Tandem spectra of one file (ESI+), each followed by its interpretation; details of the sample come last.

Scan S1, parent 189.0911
102.954 (11)
105.069 (8) C8H9+ loss of C4H4O2
120.965 (12)
121.028 (11) C7H5O2+ loss of C5H8
128.062 (31) C10H8+•
129.070 (100) C10H9+ loss of C2H4O2
131.049 (11) C9H7O+ loss of C3H6O
131.085 (17) C10H11+ loss of C2H2O2
145.065 (10) C10H9O+ loss of C2H4O
146.072 (13) C10H10O+•
157.065 (9) C11H9O+ loss of CH4O
158.072 (18) C11H10O+•
174.067 (75) C11H10O2+•
189.091 (14) precursor
Call: Composition C12H13O2+; not identified further. RT 449 s.

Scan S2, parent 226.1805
55.054 (100) C4H7+
57.070 (36) C4H9+
67.054 (31) C5H7+
69.070 (46) C5H9+
79.054 (34) C6H7+
81.069 (57) C6H9+
83.085 (46) C6H11+
93.069 (36) C7H9+
95.085 (50) C7H11+
97.064 (16) C6H9O+
97.101 (25) C7H13+
107.085 (28) C8H11+
117.979 (17)
121.101 (18) C9H13+
Call: Composition C13H24NO2+; not identified further. RT 450 s.

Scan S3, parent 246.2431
57.070 (40) C4H9+
58.065 (3)
62.060 (3)
70.065 (57)
71.085 (6) C5H11+
85.101 (3)
88.075 (100)
102.091 (28)
106.086 (49)
184.206 (2)
202.216 (3)
228.232 (12) C14H30NO+ loss of H2O
246.243 (32) precursor
Call: Composition C14H32NO2+; not identified further. RT 452 s.

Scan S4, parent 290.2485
69.070 (31) C5H9+
70.065 (12) C4H8N+
72.080 (9) C4H10N+
81.070 (10) C6H9+
84.080 (7) C5H10N+
93.069 (6) C7H9+
107.085 (7) C8H11+
122.096 (48) C8H12N+
135.104 (6)
137.120 (11)
138.128 (49) C9H16N+
148.112 (7) C10H14N+
150.128 (100) C10H16N+
290.249 (8) precursor
Call: Ion formula probably C19H32NO+. RT 453 s.

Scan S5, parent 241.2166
55.054 (56) C4H7+
57.070 (12) C4H9+
67.054 (26) C5H7+
69.070 (42) C5H9+
79.054 (10) C6H7+
81.069 (100) C6H9+
83.085 (16) C6H11+
93.070 (27) C7H9+
95.085 (86) C7H11+
107.085 (22) C8H11+
109.101 (36) C8H13+
121.101 (15) C9H13+
123.117 (14) C9H15+
137.132 (10) C10H17+
Call: Composition C15H29O2+; not identified further. RT 456 s.

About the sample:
Source: Piper nigrum
Method: Orbitrap ID-X, LC-MS/MS
Dataset: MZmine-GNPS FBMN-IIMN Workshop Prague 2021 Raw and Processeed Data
